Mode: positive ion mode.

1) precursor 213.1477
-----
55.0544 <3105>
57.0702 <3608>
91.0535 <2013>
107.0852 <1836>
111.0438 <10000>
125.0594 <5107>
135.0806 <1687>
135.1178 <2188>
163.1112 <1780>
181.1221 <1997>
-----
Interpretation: Likely formula C12H20O3 ([M+H]+, ion C12H21O3+). Estimated probability 0.94. It comes off at 16.7 min.
Fragment ions: 55.0544 C4H7+ loss of C8H14O3 | 57.0702 C4H9+ loss of C8H12O3 | 91.0535 C7H7+ loss of C5H14O3 | 107.0852 C8H11+ loss of C4H10O3 | 111.0438 C6H7O2+ loss of C6H14O | 125.0594 C7H9O2+ loss of C5H12O | 135.0806 C9H11O+ loss of C3H10O2 | 163.1112 C11H15O+ loss of CH6O2 | 181.1221 C11H17O2+ loss of CH4O

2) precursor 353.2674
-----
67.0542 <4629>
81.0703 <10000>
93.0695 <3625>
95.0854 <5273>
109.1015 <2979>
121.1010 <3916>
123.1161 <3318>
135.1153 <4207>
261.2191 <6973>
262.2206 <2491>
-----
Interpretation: [M+H]+ of MG 18:3, C21H36O4. Estimated probability 0.90. It comes off at 17.8 min.
Fragment ions: 67.0542 C5H7+ | 81.0703 C6H9+ | 93.0695 C7H9+ | 95.0854 C7H11+ | 109.1015 C8H13+ | 121.1010 C9H13+ | 123.1161 C9H15+

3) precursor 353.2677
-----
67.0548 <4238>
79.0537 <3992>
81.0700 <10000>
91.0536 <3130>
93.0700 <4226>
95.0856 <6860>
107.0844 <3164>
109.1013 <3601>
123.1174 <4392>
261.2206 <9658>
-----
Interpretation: [M+H]+ of MG 18:3, C21H36O4. Estimated probability 0.92. It comes off at 17.8 min.
Fragment ions: 67.0548 C5H7+ | 79.0537 C6H7+ | 81.0700 C6H9+ | 91.0536 C7H7+ | 93.0700 C7H9+ | 95.0856 C7H11+ | 107.0844 C8H11+ | 109.1013 C8H13+ | 123.1174 C9H15+ | 261.2206 C18H29O+ loss of C3H8O3

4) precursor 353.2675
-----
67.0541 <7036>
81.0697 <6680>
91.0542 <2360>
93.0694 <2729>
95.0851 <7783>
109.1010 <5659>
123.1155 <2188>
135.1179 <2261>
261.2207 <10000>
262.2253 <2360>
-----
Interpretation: [M+H]+ of MG 18:3, C21H36O4. Estimated probability 0.91. It comes off at 17.8 min.
Fragment ions: 67.0541 C5H7+ | 81.0697 C6H9+ | 91.0542 C7H7+ | 93.0694 C7H9+ | 95.0851 C7H11+ | 109.1010 C8H13+ | 261.2207 C18H29O+ loss of C3H8O3

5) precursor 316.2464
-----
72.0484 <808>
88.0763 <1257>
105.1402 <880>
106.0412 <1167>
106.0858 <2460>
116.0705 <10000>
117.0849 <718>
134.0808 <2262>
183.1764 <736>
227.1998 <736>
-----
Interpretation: Composition C17H34NO4+; not identified further. Likely class: Fatty Acyls. Estimated probability 1.00. It comes off at 18.9 min.
Fragment ions: 88.0763 C4H10NO+ | 106.0412 C7H6O+• | 106.0858 C4H12NO2+ | 116.0705 C5H10NO2+ | 134.0808 C5H12NO3+ loss of C12H22O | 227.1998 C14H27O2+ loss of C3H7NO2

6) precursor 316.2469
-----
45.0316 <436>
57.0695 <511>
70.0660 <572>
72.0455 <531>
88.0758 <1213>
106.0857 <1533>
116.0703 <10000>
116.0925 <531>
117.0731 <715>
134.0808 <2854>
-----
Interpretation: Composition C17H34NO4+; not identified further. Likely class: Fatty Acyls. Estimated probability 1.00. It comes off at 18.9 min.
Fragment ions: 57.0695 C4H9+ | 88.0758 C4H10NO+ | 106.0857 C4H12NO2+ | 116.0703 C5H10NO2+ | 134.0808 C5H12NO3+ loss of C12H22O

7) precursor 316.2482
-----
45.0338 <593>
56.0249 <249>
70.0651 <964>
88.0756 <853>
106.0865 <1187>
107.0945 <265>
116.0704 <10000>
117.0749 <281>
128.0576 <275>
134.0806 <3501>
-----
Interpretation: Composition C17H34NO4+; not identified further. Likely class: Fatty Acyls. Estimated probability 1.00. It comes off at 18.9 min.
Fragment ions: 45.0338 C2H5O+ | 70.0651 C4H8N+ | 88.0756 C4H10NO+ | 106.0865 C4H12NO2+ | 116.0704 C5H10NO2+ | 134.0806 C5H12NO3+ loss of C12H22O

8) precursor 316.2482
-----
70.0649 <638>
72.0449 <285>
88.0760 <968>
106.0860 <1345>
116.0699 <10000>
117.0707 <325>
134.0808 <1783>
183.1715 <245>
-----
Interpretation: Composition C17H34NO4+; not identified further. Likely class: Fatty Acyls. Estimated probability 1.00. It comes off at 18.9 min.
Fragment ions: 70.0649 C4H8N+ | 88.0760 C4H10NO+ | 106.0860 C4H12NO2+ | 116.0699 C5H10NO2+ | 134.0808 C5H12NO3+ loss of C12H22O

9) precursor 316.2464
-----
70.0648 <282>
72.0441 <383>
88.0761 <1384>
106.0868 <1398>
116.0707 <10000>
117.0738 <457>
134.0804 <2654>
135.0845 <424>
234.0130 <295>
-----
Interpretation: Composition C17H34NO4+; not identified further. Likely class: Fatty Acyls. Estimated probability 1.00. It comes off at 19.0 min.
Fragment ions: 88.0761 C4H10NO+ | 106.0868 C4H12NO2+ | 116.0707 C5H10NO2+ | 134.0804 C5H12NO3+ loss of C12H22O

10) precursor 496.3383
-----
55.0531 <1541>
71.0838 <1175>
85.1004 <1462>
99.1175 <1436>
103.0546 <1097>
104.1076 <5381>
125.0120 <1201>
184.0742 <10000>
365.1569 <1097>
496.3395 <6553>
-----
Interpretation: Level 3: LPC 16:0 | C24H50NO7P | [M+H]+. The spectrum gives chain length, not branching or attachment site. It comes off at 19.5 min.
Fragment ions: 85.1004 C6H13+ | 99.1175 C7H15+ | 103.0546 C8H7+ | 104.1076 C5H14NO+ | 496.3395 C24H51NO7P+ precursor

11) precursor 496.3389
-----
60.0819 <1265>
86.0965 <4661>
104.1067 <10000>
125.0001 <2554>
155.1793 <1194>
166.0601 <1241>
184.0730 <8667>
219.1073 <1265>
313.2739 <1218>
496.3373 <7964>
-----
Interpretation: Fragments are those of a lysophosphatidylcholine. Mass fits LPC 16:0, C24H50NO7P, as [M+H]+. The spectrum gives chain length, not branching or attachment site. It comes off at 19.6 min.
Fragment ions: 86.0965 C5H12N+ | 104.1067 C5H14NO+ | 125.0001 C2H6O4P+ | 155.1793 C11H23+ | 184.0730 C5H15NO4P+ | 313.2739 C19H37O3+ loss of C5H14NO4P | 496.3373 C24H51NO7P+ precursor

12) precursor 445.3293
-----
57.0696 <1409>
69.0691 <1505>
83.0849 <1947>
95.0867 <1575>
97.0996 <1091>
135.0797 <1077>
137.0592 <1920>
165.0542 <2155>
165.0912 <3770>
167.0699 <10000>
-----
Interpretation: Composition C28H45O4+; not identified further. Estimated probability 0.91. It comes off at 19.8 min.
Fragment ions: 57.0696 C4H9+ | 69.0691 C5H9+ | 83.0849 C6H11+ | 135.0797 C9H11O+ | 137.0592 C8H9O2+ | 165.0542 C9H9O3+ | 165.0912 C10H13O2+ | 167.0699 C9H11O3+

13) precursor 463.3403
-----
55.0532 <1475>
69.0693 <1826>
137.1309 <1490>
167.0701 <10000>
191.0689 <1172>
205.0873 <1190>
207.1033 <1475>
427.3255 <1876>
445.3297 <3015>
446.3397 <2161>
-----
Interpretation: Composition C28H47O5+; not identified further. Estimated probability 0.99. It comes off at 20.0 min.
Fragment ions: 55.0532 C4H7+ | 69.0693 C5H9+ | 167.0701 C9H11O3+ | 191.0689 C11H11O3+ | 445.3297 C28H45O4+ loss of H2O | 446.3397 C28H46O4+•

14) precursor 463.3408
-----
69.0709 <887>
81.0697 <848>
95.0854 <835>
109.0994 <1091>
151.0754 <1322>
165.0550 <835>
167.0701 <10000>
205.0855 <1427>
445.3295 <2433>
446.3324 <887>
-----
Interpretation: Composition C28H47O5+; not identified further. Likely class: Prenol lipids. Estimated probability 0.98. It comes off at 20.0 min.
Fragment ions: 81.0697 C6H9+ | 95.0854 C7H11+ | 151.0754 C9H11O2+ | 165.0550 C9H9O3+ | 167.0701 C9H11O3+ | 205.0855 C12H13O3+ | 445.3295 C28H45O4+ loss of H2O

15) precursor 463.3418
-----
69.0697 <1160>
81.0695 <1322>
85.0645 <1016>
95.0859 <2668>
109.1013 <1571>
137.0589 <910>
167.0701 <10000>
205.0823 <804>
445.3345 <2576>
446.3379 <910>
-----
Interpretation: Composition C28H47O5+; not identified further. Estimated probability 0.99. It comes off at 20.0 min.
Fragment ions: 69.0697 C5H9+ | 81.0695 C6H9+ | 85.0645 C5H9O+ | 95.0859 C7H11+ | 109.1013 C8H13+ | 137.0589 C8H9O2+ | 167.0701 C9H11O3+

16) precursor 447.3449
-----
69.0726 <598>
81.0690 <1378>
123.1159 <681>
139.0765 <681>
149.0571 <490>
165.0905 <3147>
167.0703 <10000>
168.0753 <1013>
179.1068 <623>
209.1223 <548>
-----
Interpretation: Composition C28H47O4+; not identified further. Estimated probability 0.98. It comes off at 20.0 min.
Fragment ions: 81.0690 C6H9+ | 123.1159 C9H15+ | 165.0905 C10H13O2+ | 167.0703 C9H11O3+ | 179.1068 C11H15O2+

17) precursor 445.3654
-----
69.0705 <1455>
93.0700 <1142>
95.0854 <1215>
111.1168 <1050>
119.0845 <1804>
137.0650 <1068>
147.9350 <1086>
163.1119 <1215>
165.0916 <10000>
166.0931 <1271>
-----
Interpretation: Composition C29H49O3+; not identified further. Likely class: Prenol lipids. Estimated probability 0.96. It comes off at 20.3 min.
Fragment ions: 69.0705 C5H9+ | 93.0700 C7H9+ | 95.0854 C7H11+ | 111.1168 C8H15+ | 119.0845 C9H11+ | 163.1119 C11H15O+ | 165.0916 C10H13O2+

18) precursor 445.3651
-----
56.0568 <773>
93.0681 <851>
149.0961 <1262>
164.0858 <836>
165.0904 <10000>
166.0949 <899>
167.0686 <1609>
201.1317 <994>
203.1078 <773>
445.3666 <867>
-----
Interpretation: Composition C29H49O3+; not identified further. Likely class: Prenol lipids. Estimated probability 0.92. It comes off at 20.3 min.
Fragment ions: 149.0961 C10H13O+ | 165.0904 C10H13O2+ | 445.3666 C29H49O3+ precursor

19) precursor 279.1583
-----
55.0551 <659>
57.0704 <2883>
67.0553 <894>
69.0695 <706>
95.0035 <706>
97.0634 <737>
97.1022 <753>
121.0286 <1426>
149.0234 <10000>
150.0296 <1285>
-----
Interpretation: Likely formula C16H22O4 ([M+H]+, ion C16H23O4+). Likely class: Benzene and substituted derivatives. Estimated probability 0.95. It comes off at 20.4 min.
Chance of each structure for C16H22O4 [M+H]+: Octyl hydrogen phthalate, CCCCCCCCOC(=O)c1ccccc1C(=O)O, p=0.16 | Diisobutyl phthalate, CC(C)COC(=O)c1ccccc1C(=O)OCC(C)C, p=0.06 | Dibutyl phthalate, CCCCOC(=O)c1ccccc1C(=O)OCCCC, p=0.06 | 1-O-ethyl 2-O-hexyl benzene-1,2-dicarboxylate, CCCCCCOC(=O)c1ccccc1C(=O)OCC (in silico), p=0.03 | other, p=0.69
Fragment ions: 55.0551 C4H7+ | 57.0704 C4H9+ | 69.0695 C5H9+ | 121.0286 C7H5O2+ loss of C9H18O2 | 149.0234 C8H5O3+ loss of C8H18O

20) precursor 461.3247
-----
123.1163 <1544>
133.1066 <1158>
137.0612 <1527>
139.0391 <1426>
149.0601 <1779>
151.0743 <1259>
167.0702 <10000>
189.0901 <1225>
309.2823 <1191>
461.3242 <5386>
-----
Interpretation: Composition C28H45O5+; not identified further. Estimated probability 0.90. It comes off at 20.5 min.
Fragment ions: 123.1163 C9H15+ | 139.0391 C7H7O3+ | 149.0601 C9H9O2+ | 151.0743 C9H11O2+ | 167.0702 C9H11O3+ | 189.0901 C12H13O2+ | 461.3242 C28H45O5+ precursor

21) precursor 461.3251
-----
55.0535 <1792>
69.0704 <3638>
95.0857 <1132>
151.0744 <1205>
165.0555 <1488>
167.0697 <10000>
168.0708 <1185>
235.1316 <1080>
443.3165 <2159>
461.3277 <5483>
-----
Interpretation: Composition C28H45O5+; not identified further. Estimated probability 0.97. It comes off at 20.5 min.
Fragment ions: 55.0535 C4H7+ | 69.0704 C5H9+ | 95.0857 C7H11+ | 151.0744 C9H11O2+ | 167.0697 C9H11O3+ | 235.1316 C14H19O3+ | 461.3277 C28H45O5+ precursor

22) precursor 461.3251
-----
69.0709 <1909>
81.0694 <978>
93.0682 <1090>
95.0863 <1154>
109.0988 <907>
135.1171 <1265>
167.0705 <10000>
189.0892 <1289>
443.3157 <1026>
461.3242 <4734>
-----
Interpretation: Composition C28H45O5+; not identified further. Estimated probability 0.97. It comes off at 20.5 min.
Fragment ions: 81.0694 C6H9+ | 135.1171 C10H15+ | 167.0705 C9H11O3+ | 443.3157 C28H43O4+ loss of H2O | 461.3242 C28H45O5+ precursor

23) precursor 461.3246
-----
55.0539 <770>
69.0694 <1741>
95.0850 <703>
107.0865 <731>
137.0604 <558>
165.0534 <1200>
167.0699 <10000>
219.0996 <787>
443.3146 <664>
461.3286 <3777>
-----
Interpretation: Composition C28H45O5+; not identified further. Estimated probability 0.97. It comes off at 20.5 min.
Fragment ions: 55.0539 C4H7+ | 69.0694 C5H9+ | 95.0850 C7H11+ | 137.0604 C8H9O2+ | 165.0534 C9H9O3+ | 167.0699 C9H11O3+ | 443.3146 C28H43O4+ loss of H2O | 461.3286 C28H45O5+ precursor

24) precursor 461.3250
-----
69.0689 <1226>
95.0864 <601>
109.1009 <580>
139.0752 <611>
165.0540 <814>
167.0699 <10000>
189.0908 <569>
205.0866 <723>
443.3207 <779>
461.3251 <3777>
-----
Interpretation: Composition C28H45O5+; not identified further. Estimated probability 0.97. It comes off at 20.6 min.
Fragment ions: 69.0689 C5H9+ | 109.1009 C8H13+ | 139.0752 C8H11O2+ | 165.0540 C9H9O3+ | 167.0699 C9H11O3+ | 189.0908 C12H13O2+ | 461.3251 C28H45O5+ precursor

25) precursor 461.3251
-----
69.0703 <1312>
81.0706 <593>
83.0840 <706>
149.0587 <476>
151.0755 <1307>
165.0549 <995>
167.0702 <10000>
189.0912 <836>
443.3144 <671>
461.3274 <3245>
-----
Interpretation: Composition C28H45O5+; not identified further. Estimated probability 0.97. It comes off at 20.6 min.
Fragment ions: 69.0703 C5H9+ | 81.0706 C6H9+ | 149.0587 C9H9O2+ | 151.0755 C9H11O2+ | 165.0549 C9H9O3+ | 167.0702 C9H11O3+ | 189.0912 C12H13O2+ | 443.3144 C28H43O4+ loss of H2O | 461.3274 C28H45O5+ precursor

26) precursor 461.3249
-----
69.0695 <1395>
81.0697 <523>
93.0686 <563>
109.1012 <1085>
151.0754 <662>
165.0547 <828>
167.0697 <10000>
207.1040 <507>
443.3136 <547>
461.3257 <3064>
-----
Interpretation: Composition C28H45O5+; not identified further. Estimated probability 0.97. It comes off at 20.6 min.
Fragment ions: 69.0695 C5H9+ | 81.0697 C6H9+ | 109.1012 C8H13+ | 151.0754 C9H11O2+ | 165.0547 C9H9O3+ | 167.0697 C9H11O3+ | 443.3136 C28H43O4+ loss of H2O | 461.3257 C28H45O5+ precursor

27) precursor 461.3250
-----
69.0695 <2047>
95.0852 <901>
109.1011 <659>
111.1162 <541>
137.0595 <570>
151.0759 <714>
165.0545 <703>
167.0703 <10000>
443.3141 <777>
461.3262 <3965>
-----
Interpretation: Composition C28H45O5+; not identified further. Estimated probability 0.97. It comes off at 20.6 min.
Fragment ions: 69.0695 C5H9+ | 95.0852 C7H11+ | 109.1011 C8H13+ | 111.1162 C8H15+ | 137.0595 C8H9O2+ | 151.0759 C9H11O2+ | 165.0545 C9H9O3+ | 167.0703 C9H11O3+ | 443.3141 C28H43O4+ loss of H2O | 461.3262 C28H45O5+ precursor

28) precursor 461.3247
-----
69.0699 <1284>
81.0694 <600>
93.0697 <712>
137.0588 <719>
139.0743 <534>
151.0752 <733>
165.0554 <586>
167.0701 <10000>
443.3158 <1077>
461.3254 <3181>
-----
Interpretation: Composition C28H45O5+; not identified further. Estimated probability 0.97. It comes off at 20.6 min.
Fragment ions: 69.0699 C5H9+ | 81.0694 C6H9+ | 93.0697 C7H9+ | 137.0588 C8H9O2+ | 139.0743 C8H11O2+ | 151.0752 C9H11O2+ | 167.0701 C9H11O3+ | 443.3158 C28H43O4+ loss of H2O | 461.3254 C28H45O5+ precursor

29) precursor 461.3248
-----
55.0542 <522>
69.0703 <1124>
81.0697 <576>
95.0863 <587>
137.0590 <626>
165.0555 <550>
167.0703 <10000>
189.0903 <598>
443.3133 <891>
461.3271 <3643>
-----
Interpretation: Composition C28H45O5+; not identified further. Estimated probability 0.97. It comes off at 20.6 min.
Fragment ions: 55.0542 C4H7+ | 69.0703 C5H9+ | 81.0697 C6H9+ | 137.0590 C8H9O2+ | 167.0703 C9H11O3+ | 189.0903 C12H13O2+ | 443.3133 C28H43O4+ loss of H2O | 461.3271 C28H45O5+ precursor

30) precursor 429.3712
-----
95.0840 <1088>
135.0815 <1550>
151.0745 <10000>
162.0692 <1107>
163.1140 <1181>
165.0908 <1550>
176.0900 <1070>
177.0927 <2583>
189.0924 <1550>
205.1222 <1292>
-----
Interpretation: Composition C29H49O2+; not identified further. Estimated probability 0.95. It comes off at 21.0 min.
Fragment ions: 151.0745 C9H11O2+ | 165.0908 C10H13O2+ | 205.1222 C13H17O2+

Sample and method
Organism or sample type: Nepenthes x ventrata
Instrument: Bruker Daltonics maXis series
Treatment: fed Drosophila melanogaster
Method: concentrated injection, positive mode
Extract: polar (methanol buffer)
Time: 72 h
Material: leaf blade
Dataset: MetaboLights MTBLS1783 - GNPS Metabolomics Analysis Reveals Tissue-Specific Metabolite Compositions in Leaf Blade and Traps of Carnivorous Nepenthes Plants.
